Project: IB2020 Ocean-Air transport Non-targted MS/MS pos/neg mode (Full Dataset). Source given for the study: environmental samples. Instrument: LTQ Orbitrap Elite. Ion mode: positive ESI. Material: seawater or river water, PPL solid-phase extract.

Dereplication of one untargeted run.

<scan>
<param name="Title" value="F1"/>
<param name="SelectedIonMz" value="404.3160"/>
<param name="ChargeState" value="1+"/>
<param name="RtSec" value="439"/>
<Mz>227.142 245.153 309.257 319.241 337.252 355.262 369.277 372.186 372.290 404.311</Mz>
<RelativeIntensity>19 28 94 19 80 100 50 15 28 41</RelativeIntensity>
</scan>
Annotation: Composition C25H42NO3+; not identified further. Likely class: Steroids and steroid derivatives. Estimated probability 0.99.
Peak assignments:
- 404.311: C25H42NO3+ (precursor)
- 369.277: C25H37O2+ (H2O + NH3 lost)
- 355.262: C24H35O2+ (CH7NO lost)
- 337.252: C24H33O+ (CH9NO2 lost)
- 319.241: C24H31+ (CH11NO3 lost)
- 309.257: C23H33+ (C2H9NO3 lost)
- 245.153: C16H21O2+

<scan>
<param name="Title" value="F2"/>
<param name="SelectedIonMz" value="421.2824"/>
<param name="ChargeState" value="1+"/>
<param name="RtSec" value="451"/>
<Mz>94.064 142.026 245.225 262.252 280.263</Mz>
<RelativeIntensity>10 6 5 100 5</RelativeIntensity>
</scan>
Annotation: Likely formula C20H41N2O5P ([M+H]+, ion C20H42N2O5P+). Estimated probability 0.94.
Possible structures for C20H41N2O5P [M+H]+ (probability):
- CCCCCCCCCC=CCCC=CC(O)C(N)COP(=O)(O)OCCN (in silico) 16%
- other 84%
Peak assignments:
- 280.263: C18H34NO+
- 262.252: C18H32N+
- 245.225: C18H29+
- 142.026: C2H9NO4P+
- 94.064: C6H8N+

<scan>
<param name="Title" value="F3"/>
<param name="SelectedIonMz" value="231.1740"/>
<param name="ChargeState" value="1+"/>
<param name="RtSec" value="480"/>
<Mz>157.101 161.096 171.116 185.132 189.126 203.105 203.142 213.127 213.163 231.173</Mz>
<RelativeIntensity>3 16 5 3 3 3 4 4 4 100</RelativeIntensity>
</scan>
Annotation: Composition C16H23O+; not identified further. Estimated probability 1.00.
Peak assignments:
- 231.173: C16H23O+ (precursor)
- 213.163: C16H21+ (H2O lost)
- 203.142: C14H19O+ (C2H4 lost)
- 189.126: C13H17O+ (C3H6 lost)
- 185.132: C14H17+ (C2H6O lost)
- 171.116: C13H15+ (C3H8O lost)
- 161.096: C11H13O+ (C5H10 lost)
- 157.101: C12H13+ (C4H10O lost)

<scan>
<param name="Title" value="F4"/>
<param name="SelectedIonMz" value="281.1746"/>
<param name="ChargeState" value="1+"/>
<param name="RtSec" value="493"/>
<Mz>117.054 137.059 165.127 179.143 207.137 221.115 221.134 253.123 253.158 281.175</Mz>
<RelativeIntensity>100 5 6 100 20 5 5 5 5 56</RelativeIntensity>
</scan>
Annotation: Composition C16H25O4+; not identified further. Estimated probability 0.97.
Peak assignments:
- 281.175: C16H25O4+ (precursor)
- 207.137: C13H19O2+ (C3H6O2 lost)
- 179.143: C12H19O+
- 165.127: C11H17O+
- 137.059: C8H9O2+
- 117.054: C5H9O3+

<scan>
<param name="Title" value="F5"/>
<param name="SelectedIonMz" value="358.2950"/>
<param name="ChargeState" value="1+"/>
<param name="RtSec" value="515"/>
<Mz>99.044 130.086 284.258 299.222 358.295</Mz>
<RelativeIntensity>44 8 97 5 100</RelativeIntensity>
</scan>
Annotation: Tentative composition C20H40NO4+. Estimated probability 0.58.
Peak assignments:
- 358.295: C20H40NO4+ (precursor)
- 284.258: C17H34NO2+ (C3H6O2 lost)
- 130.086: C6H12NO2+
- 99.044: C5H7O2+

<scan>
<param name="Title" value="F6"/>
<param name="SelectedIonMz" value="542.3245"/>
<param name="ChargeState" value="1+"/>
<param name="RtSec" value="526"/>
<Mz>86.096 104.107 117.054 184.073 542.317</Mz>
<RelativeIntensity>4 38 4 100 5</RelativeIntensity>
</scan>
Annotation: lysophosphatidylcholine; LPC 20:5; C28H48NO7P; [M+H]+.
Peak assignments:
- 542.317: C28H49NO7P+ (precursor)
- 184.073: C5H15NO4P+
- 117.054: C5H9O3+
- 104.107: C5H14NO+
- 86.096: C5H12N+

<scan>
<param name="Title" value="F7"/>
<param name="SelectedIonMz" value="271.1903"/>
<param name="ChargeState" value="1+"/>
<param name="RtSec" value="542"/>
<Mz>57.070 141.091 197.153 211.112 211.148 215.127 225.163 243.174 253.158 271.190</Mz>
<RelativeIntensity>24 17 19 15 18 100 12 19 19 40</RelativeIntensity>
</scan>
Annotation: Composition C15H27O4+; not identified further. Another ion of the same compound would help confirm this. Estimated probability 0.98.
Peak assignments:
- 271.190: C15H27O4+ (precursor)
- 215.127: C11H19O4+ (C4H8 lost)
- 197.153: C12H21O2+ (C3H6O2 lost)
- 141.091: C8H13O2+
- 57.070: C4H9+

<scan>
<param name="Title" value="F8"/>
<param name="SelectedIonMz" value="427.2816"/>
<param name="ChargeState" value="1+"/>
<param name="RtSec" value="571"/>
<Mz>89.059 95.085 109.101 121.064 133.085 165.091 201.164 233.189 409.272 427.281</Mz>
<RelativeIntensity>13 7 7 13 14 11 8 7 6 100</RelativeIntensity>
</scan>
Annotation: [M+Na]+ of C25H40O4: methyl (3alpha)-3-hydroxy-12-oxocholan-24-oate, COC(=O)CCC(C)C1CCC2C3CCC4CC(O)CCC4(C)C3CC(=O)C12C, or an isomer much like it. Likely class: Steroids and steroid derivatives. Another ion of the same compound would help confirm this. Estimated probability 0.91.
Peak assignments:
- 427.281: C25H40NaO4+ (precursor)
- 233.189: C16H25O+
- 201.164: C15H21+
- 165.091: C10H13O2+
- 121.064: C8H9O+
- 109.101: C8H13+
- 95.085: C7H11+

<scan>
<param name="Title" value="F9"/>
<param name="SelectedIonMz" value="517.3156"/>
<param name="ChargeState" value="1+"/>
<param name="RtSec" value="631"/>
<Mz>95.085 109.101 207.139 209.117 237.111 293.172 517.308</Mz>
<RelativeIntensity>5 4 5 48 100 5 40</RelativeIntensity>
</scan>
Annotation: Composition C30H45O7+; not identified further. Estimated probability 0.93.
Peak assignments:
- 517.308: C30H45O7+ (precursor)
- 237.111: C13H17O4+
- 209.117: C12H17O3+
- 109.101: C8H13+
- 95.085: C7H11+

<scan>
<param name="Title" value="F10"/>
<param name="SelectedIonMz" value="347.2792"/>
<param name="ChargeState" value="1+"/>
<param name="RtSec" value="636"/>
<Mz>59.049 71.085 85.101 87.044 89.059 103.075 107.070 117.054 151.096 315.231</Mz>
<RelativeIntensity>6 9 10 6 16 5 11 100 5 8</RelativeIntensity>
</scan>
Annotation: Likely formula C19H38O5 ([M+H]+, ion C19H39O5+). Estimated probability 0.95.
Possible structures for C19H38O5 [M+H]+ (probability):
- methyl 2-[2-(2-dodecoxyethoxy)ethoxy]acetate, CCCCCCCCCCCCOCCOCCOCC(=O)OC 39%
- dodecyl 2-[2-(2-methoxyethoxy)ethoxy]acetate, CCCCCCCCCCCCOC(=O)COCCOCCOC 4%
- other 57%
Peak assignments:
- 151.096: C6H15O4+
- 117.054: C5H9O3+
- 107.070: C4H11O3+
- 103.075: C5H11O2+
- 87.044: C4H7O2+
- 85.101: C6H13+
- 71.085: C5H11+
- 59.049: C3H7O+

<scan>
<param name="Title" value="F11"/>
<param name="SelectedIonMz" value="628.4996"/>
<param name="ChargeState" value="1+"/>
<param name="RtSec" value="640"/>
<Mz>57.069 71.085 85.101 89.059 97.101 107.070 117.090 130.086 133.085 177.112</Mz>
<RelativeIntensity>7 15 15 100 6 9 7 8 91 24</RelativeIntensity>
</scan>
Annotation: Composition C32H70NO10+; not identified further. Likely class: Organooxygen compounds. Estimated probability 0.99.
Peak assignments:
- 177.112: C8H17O4+
- 133.085: C6H13O3+
- 117.090: C6H13O2+
- 107.070: C4H11O3+
- 97.101: C7H13+
- 89.059: C4H9O2+
- 85.101: C6H13+
- 71.085: C5H11+
- 57.069: C4H9+

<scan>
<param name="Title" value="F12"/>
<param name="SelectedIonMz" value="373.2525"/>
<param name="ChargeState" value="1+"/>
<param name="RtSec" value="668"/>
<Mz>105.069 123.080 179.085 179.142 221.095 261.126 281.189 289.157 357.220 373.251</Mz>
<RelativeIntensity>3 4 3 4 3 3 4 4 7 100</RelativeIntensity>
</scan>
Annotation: The ion is best explained as C27H33O+.
Peak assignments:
- 373.251: C27H33O+ (precursor)
- 357.220: C26H29O+ (CH4 lost)
- 289.157: C21H21O+ (C6H12 lost)
- 281.189: C20H25O+ (C7H8 lost)
- 261.126: C19H17O+
- 221.095: C16H13O+
- 179.142: C12H19O+
- 179.085: C14H11+
- 123.080: C8H11O+
- 105.069: C8H9+

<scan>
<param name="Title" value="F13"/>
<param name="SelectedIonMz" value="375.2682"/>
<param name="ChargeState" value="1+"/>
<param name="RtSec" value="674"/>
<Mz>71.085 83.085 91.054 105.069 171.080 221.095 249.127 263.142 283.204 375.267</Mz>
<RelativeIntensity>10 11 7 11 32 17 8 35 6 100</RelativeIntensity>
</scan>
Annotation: Tentative composition C27H35O+. Estimated probability 0.76.
Peak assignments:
- 375.267: C27H35O+ (precursor)
- 283.204: C20H27O+ (C7H8 lost)
- 263.142: C19H19O+
- 249.127: C18H17O+
- 221.095: C16H13O+
- 171.080: C12H11O+
- 105.069: C8H9+
- 91.054: C7H7+
- 83.085: C6H11+
- 71.085: C5H11+

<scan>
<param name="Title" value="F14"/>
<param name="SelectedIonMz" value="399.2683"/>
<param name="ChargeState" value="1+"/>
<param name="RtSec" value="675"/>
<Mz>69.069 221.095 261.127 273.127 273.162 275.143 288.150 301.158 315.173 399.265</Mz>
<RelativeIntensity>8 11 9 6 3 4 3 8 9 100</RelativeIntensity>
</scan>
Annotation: The ion is best explained as C29H35O+.
Peak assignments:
- 399.265: C29H35O+ (precursor)
- 315.173: C23H23O+ (C6H12 lost)
- 301.158: C22H21O+ (C7H14 lost)
- 288.150: C21H20O+•
- 275.143: C20H19O+
- 273.162: C21H21+
- 273.127: C20H17O+
- 261.127: C19H17O+
- 221.095: C16H13O+
- 69.069: C5H9+

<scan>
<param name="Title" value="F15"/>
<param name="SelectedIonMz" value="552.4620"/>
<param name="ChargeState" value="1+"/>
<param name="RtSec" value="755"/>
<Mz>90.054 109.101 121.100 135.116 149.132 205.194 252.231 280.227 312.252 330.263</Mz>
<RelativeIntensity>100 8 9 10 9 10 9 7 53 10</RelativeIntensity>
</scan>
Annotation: Composition C33H62NO5+; not identified further. Likely class: Carboxylic acids and derivatives. Estimated probability 0.99.
Peak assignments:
- 330.263: C18H36NO4+
- 312.252: C18H34NO3+
- 280.227: C17H30NO2+
- 252.231: C16H30NO+
- 205.194: C15H25+
- 149.132: C11H17+
- 135.116: C10H15+
- 121.100: C9H13+
- 109.101: C8H13+
- 90.054: C3H8NO2+

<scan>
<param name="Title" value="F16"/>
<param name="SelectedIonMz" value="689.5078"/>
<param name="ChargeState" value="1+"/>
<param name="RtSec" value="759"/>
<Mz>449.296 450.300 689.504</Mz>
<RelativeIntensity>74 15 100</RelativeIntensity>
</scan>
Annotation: Likely formula C38H70N2O7 ([M+Na]+, ion C38H70N2NaO7+). Estimated probability 0.97.
Possible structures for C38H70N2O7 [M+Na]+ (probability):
- COC(=O)C(CO)NC(=O)CNC(=O)CC(CCCCCCCCCCCC(C)C)OC(=O)CCC=CCCCCCCCC(C)C 30%
- CCCCCC=CCCCCCCCC(=O)OC(CCCCCCCCC)CCCCCCCC(=O)NCC(=O)NC(CO)C(=O)O 12%
- CC(C)CCCCCCCC=CCCC(=O)OC(CCCCCCCCCCCC(C)C)CC(=O)NCCC(=O)NC(CO)C(=O)O (in silico) 4%
- other 54%
Peak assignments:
- 689.504: C38H70N2NaO7+ (precursor)
- 449.296: C23H42N2NaO5+

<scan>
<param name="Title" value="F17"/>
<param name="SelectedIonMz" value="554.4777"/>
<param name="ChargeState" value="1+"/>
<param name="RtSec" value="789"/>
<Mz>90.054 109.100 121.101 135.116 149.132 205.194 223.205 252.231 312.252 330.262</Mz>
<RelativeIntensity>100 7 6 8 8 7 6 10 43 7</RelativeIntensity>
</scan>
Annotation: Composition C33H64NO5+; not identified further. Likely class: Carboxylic acids and derivatives. Estimated probability 1.00.
Peak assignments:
- 330.262: C18H36NO4+
- 312.252: C18H34NO3+
- 252.231: C16H30NO+
- 223.205: C15H27O+
- 205.194: C15H25+
- 149.132: C11H17+
- 135.116: C10H15+
- 121.101: C9H13+
- 109.100: C8H13+
- 90.054: C3H8NO2+

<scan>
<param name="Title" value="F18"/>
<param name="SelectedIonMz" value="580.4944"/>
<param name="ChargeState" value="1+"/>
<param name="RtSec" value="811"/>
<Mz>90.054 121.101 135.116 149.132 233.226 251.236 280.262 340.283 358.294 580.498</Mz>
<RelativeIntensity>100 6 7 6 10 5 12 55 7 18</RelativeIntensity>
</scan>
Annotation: Likely formula C35H65NO5 ([M+H]+, ion C35H66NO5+). Likely class: Carboxylic acids and derivatives. Estimated probability 0.99.
Possible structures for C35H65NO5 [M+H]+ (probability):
- COC(=O)CNC(=O)CC(CCCCCCCCCCCC(C)C)OC(=O)CCC=CCCCCCCCC(C)C 46%
- other 54%
Peak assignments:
- 580.498: C35H66NO5+ (precursor)
- 358.294: C20H40NO4+
- 340.283: C20H38NO3+
- 280.262: C18H34NO+
- 251.236: C17H31O+
- 233.226: C17H29+
- 149.132: C11H17+
- 135.116: C10H15+
- 121.101: C9H13+
- 90.054: C3H8NO2+

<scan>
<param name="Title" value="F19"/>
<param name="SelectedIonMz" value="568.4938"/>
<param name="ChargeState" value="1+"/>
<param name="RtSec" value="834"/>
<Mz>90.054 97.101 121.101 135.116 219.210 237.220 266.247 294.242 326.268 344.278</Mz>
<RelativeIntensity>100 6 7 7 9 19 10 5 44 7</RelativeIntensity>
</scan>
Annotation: Composition C34H66NO5+; not identified further. Likely class: Carboxylic acids and derivatives. Estimated probability 1.00.
Peak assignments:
- 344.278: C19H38NO4+
- 326.268: C19H36NO3+
- 294.242: C18H32NO2+
- 266.247: C17H32NO+
- 237.220: C16H29O+
- 219.210: C16H27+
- 135.116: C10H15+
- 121.101: C9H13+
- 97.101: C7H13+
- 90.054: C3H8NO2+
